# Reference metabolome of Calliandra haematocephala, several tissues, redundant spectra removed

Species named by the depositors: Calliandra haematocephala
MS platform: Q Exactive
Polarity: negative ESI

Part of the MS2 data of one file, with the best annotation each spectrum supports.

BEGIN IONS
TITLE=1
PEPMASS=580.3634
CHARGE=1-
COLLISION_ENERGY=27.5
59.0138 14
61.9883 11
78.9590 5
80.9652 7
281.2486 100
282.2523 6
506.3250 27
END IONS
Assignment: Composition C28H55NO9P-; not identified further. Class: Glycerophospholipids. Confidence 1.00.

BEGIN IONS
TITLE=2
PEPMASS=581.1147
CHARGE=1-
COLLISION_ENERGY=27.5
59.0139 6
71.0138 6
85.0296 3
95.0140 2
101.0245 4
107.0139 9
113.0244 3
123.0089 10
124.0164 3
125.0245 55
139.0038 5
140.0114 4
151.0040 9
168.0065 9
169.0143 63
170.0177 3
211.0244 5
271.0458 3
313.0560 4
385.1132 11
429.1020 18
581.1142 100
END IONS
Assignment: Assigned ions: 169.0143 C7H5O5-, 125.0245 C6H5O3-. Likely formula C25H26O16 ([M-H]-, ion C25H25O16-). Confidence 0.97.

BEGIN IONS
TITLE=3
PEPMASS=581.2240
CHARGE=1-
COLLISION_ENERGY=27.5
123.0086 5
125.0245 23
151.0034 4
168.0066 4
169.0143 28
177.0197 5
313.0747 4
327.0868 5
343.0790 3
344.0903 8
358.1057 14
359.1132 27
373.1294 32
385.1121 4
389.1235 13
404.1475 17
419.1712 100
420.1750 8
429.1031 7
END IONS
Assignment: Fragments: 419.1712 C22H27O8-, 373.1294 C20H21O7-. Likely formula C28H38O13 ([M-H]-, ion C28H37O13-). Confidence 0.97.
Possible structures for C28H38O13 [M-H]- (probability): COc1cc(C2c3cc(OC)c(OC4OC(CO)C(O)C(O)C4O)c(OC)c3CC(CO)C2CO)cc(OC)c1O 0.10 | COc1cc(C2c3c(cc(OC)c(OC4OC(CO)C(O)C(O)C4O)c3OC)CC(CO)C2CO)cc(OC)c1O 0.04 | other 0.86

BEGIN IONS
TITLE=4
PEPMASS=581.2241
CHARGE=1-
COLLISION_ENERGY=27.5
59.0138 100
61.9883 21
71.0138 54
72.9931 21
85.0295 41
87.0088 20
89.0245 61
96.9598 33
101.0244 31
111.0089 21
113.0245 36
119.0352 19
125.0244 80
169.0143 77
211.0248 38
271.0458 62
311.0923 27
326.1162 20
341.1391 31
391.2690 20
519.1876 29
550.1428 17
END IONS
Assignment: Fragments: 169.0143 C7H5O5-, 125.0244 C6H5O3-, 59.0138 C2H3O2-. Composition C28H37O13-; not identified further. Confidence 1.00.

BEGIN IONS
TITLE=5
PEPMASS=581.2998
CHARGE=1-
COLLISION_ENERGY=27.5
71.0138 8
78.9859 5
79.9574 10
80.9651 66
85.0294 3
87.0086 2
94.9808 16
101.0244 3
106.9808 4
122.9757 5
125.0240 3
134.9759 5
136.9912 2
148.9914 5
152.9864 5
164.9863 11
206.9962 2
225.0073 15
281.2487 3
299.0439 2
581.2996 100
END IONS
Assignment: Fragments: 225.0073 C6H9O7S-, 164.9863 C4H5O5S-, 148.9914 C4H5O4S-, 94.9808 CH3O3S-, 80.9651 HO3S-, 71.0138 C3H3O2-. Likely formula C27H50O11S ([M-H]-, ion C27H49O11S-). Class: Glycerolipids. Confidence 0.99.

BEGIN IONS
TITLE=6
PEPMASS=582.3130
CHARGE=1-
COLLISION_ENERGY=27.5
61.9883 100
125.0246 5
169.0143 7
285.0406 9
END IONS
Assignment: Fragments: 285.0406 C15H9O6-, 169.0143 C7H5O5-, 125.0246 C6H5O3-. Formula only (level 4): ion C26H48NO13-; adduct uncertain.

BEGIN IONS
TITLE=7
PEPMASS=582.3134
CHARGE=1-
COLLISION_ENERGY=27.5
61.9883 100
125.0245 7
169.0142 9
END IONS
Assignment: Formula only (level 4): ion C26H48NO13-; adduct uncertain.

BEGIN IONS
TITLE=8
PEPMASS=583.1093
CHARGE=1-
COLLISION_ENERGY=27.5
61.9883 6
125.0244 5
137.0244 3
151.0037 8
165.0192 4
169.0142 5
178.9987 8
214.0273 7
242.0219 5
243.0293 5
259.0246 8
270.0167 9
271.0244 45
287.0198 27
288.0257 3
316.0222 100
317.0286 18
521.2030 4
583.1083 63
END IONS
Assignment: Fragment formulas: 259.0246 C13H7O6-, 169.0142 C7H5O5-. Likely formula C28H24O14 ([M-H]-, ion C28H23O14-). Class: Flavonoids. Confidence 0.99.

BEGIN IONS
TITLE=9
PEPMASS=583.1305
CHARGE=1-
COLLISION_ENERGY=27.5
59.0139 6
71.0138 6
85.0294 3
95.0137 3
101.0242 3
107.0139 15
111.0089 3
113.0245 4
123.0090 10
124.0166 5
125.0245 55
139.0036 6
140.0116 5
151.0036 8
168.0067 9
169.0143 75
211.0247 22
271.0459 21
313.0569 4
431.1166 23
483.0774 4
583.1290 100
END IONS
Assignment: Main product ions: 169.0143 C7H5O5-, 125.0245 C6H5O3-. Likely formula C25H28O16 ([M-H]-, ion C25H27O16-). Confidence 1.00.

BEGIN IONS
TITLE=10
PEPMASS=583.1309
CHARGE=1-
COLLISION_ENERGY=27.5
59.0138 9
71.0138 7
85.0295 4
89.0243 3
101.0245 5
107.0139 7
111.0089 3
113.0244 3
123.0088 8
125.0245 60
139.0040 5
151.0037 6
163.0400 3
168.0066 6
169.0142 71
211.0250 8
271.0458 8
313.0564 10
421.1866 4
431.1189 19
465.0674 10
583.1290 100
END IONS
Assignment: Peaks explained: 169.0142 C7H5O5-, 125.0245 C6H5O3-. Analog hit: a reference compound | CCCCC(OC1OC(COC(=O)c2cc(O)c(O)c(O)c2)C(OC(=O)c2cc(O)c(O)c(O)c2)C(O)C1O)C(C)CC(=O)O | [M-H]- | delta -56.0626 | -C4H8. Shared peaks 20, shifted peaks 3. That gives C25H28O16 ([M-H]-). The formula is firmer than the structure.

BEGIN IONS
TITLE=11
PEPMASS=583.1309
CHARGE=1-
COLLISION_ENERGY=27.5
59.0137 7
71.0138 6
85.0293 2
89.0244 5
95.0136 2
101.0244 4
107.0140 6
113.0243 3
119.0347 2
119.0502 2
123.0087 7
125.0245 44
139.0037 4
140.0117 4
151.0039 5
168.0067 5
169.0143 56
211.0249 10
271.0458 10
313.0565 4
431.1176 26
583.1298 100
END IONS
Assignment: Peaks explained: 271.0458 C11H11O8-, 211.0249 C9H7O6-, 169.0143 C7H5O5-, 125.0245 C6H5O3-, 71.0138 C3H3O2-, 59.0137 C2H3O2-. Likely formula C25H28O16 ([M-H]-, ion C25H27O16-). Confidence 1.00.

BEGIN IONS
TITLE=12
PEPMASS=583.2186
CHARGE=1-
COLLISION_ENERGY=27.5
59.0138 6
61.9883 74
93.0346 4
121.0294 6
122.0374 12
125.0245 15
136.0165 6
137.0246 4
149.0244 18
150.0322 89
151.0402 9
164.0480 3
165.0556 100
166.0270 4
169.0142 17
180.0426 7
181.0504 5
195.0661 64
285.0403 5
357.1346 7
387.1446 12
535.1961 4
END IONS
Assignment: Fragment formulas: 195.0661 C10H11O4-, 165.0556 C9H9O3-, 149.0244 C8H5O3-. Composition C31H35O11-; not identified further. Class: Furanoid lignans. Confidence 0.99.

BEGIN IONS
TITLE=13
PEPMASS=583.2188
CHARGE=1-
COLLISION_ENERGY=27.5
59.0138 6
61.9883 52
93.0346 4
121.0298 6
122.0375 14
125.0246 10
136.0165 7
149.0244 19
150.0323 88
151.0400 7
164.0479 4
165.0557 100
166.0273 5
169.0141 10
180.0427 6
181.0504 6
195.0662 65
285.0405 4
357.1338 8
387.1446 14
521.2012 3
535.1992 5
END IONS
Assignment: Main product ions: 387.1446 C21H23O7-, 195.0662 C10H11O4-, 165.0557 C9H9O3-, 149.0244 C8H5O3-. Composition C31H35O11-; not identified further. Class: Furanoid lignans. Confidence 0.99.

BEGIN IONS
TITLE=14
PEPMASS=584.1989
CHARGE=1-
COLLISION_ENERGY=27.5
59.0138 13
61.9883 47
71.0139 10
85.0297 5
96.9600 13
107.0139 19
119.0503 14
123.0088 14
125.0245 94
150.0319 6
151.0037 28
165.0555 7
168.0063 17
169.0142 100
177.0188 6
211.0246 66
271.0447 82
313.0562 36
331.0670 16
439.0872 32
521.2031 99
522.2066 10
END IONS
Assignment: Peaks explained: 169.0142 C7H5O5-, 125.0245 C6H5O3-. Composition C26H34NO14-; not identified further. Confidence 0.95.

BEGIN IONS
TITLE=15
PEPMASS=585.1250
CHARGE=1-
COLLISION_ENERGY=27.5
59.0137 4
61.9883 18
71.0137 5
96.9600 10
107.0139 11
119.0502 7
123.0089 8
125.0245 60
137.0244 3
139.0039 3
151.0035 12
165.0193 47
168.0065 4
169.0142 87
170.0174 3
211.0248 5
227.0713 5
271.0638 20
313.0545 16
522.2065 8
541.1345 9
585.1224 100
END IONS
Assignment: Main product ions: 541.1345 C27H25O12-, 227.0713 C14H11O3-, 169.0142 C7H5O5-, 165.0193 C8H5O4-, 125.0245 C6H5O3-, 119.0502 C8H7O-. Composition C28H25O14-; not identified further. Confidence 1.00.

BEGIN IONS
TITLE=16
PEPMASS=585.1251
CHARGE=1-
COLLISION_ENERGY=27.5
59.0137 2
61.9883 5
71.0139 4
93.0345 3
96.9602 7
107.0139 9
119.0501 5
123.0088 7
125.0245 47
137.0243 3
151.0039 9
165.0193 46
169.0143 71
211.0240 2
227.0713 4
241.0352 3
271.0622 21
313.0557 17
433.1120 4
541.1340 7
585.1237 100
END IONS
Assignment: Fragment formulas: 271.0622 C15H11O5-, 169.0143 C7H5O5-, 165.0193 C8H5O4-, 125.0245 C6H5O3-, 119.0501 C8H7O-, 71.0139 C3H3O2-. Composition C28H25O14-; not identified further. Confidence 1.00.

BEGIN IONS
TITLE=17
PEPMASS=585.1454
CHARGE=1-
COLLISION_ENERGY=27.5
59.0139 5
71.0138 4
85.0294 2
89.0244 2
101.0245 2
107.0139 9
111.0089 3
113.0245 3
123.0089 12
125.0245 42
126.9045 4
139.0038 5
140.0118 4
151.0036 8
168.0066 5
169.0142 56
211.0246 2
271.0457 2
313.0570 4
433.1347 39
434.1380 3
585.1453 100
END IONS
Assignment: Peaks explained: 433.1347 C18H25O12-, 169.0142 C7H5O5-, 125.0245 C6H5O3-, 59.0139 C2H3O2-. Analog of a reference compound (CCCCC(OC1OC(COC(=O)c2cc(O)c(O)c(O)c2)C(OC(=O)c2cc(O)c(O)c(O)c2)C(O)C1O)C(C)CC(=O)O); mass difference -54.0470, -C4H6. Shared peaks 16, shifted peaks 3. Likely C25H30O16, observed as [M-H]-. The scaffold is a hypothesis.

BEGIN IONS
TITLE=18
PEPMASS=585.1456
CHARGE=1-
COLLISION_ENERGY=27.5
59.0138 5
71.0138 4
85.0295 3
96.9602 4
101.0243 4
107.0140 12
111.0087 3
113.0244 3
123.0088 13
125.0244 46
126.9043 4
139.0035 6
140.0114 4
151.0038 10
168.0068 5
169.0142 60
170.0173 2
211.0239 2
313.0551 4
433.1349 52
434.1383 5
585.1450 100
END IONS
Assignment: Fragments: 433.1349 C18H25O12-, 169.0142 C7H5O5-. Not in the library, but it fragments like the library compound (CCCCC(OC1OC(COC(=O)c2cc(O)c(O)c(O)c2)C(OC(=O)c2cc(O)c(O)c(O)c2)C(O)C1O)C(C)CC(=O)O) offset by -54.0470 = -C4H6. (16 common, 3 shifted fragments) Likely C25H30O16, observed as [M-H]-. The formula is firmer than the structure.

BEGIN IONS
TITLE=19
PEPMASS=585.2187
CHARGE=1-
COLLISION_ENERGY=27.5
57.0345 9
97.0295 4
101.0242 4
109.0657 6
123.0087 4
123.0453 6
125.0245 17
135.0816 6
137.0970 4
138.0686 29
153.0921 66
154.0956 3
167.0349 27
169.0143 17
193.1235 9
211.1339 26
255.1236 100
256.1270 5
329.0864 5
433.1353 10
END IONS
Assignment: Main product ions: 255.1236 C13H19O5-, 167.0349 C8H7O4-, 153.0921 C9H13O2-. Best ion formula, uncertain: C27H37O14-. Confidence 0.84.

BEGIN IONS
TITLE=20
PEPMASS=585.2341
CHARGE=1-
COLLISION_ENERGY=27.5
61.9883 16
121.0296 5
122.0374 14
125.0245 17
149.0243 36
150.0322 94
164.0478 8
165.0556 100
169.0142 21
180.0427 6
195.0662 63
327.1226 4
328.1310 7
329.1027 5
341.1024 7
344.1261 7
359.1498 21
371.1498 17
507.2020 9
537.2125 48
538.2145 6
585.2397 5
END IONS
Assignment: Fragment formulas: 537.2125 C30H33O9-, 359.1498 C20H23O6-, 195.0662 C10H11O4-, 169.0142 C7H5O5-, 165.0556 C9H9O3-, 149.0243 C8H5O3-. Composition C31H37O11-; not identified further. Confidence 0.98.

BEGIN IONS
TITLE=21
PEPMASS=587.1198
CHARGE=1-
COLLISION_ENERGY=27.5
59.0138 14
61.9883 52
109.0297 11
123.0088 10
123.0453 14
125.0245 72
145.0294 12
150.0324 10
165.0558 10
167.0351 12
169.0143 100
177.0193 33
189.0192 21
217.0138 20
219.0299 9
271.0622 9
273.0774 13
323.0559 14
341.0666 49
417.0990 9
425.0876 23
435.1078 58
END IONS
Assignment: Fragments: 169.0143 C7H5O5-, 125.0245 C6H5O3-. Composition C31H23O12-; not identified further. Confidence 0.94.

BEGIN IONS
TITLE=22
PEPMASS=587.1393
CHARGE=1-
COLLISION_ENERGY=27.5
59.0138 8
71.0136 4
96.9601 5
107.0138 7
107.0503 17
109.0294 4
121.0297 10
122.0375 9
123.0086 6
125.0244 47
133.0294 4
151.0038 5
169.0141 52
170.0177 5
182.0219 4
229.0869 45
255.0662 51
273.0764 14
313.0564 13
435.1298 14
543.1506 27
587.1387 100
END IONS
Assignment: Fragment formulas: 255.0662 C15H11O4-, 229.0869 C14H13O3-, 169.0141 C7H5O5-, 125.0244 C6H5O3-. Composition C28H27O14-; not identified further. Confidence 1.00.

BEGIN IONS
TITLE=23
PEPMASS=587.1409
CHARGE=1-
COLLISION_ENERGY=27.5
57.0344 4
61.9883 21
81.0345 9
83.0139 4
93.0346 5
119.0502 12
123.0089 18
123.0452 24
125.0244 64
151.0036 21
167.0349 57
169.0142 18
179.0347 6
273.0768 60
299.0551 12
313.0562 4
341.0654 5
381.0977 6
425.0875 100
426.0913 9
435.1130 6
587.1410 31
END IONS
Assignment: Fragments: 425.0875 C22H17O9-, 273.0768 C15H13O5-, 167.0349 C8H7O4-, 125.0244 C6H5O3-. Composition C28H27O14-; not identified further. Confidence 1.00.

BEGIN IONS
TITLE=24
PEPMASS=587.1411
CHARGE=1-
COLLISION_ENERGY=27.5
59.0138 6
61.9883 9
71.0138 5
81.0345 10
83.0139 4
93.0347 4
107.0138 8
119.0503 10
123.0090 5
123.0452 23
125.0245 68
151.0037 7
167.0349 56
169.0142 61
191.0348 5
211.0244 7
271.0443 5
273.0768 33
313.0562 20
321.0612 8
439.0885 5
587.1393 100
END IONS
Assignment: C28H28O14, [M-H]-, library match (level 2). SMILES Oc1cc(C(=O)OCC2OC(Oc3cc(O)c(C(=O)CCc4ccc(O)cc4)c(O)c3)C(O)C(O)C2O)cc(O)c1O A positional isomer or stereoisomer could give the same spectrum. Class: Phenylpropanoids and polyketides / Flavonoids.

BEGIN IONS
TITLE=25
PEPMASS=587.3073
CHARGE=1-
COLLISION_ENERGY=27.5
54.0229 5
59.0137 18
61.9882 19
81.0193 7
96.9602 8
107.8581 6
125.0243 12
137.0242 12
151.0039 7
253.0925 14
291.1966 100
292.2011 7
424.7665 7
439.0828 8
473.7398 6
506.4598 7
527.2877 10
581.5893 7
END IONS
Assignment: Assigned ions: 291.1966 C18H27O3-, 59.0137 C2H3O2-. Composition C29H47O12-; not identified further. Confidence 0.97.
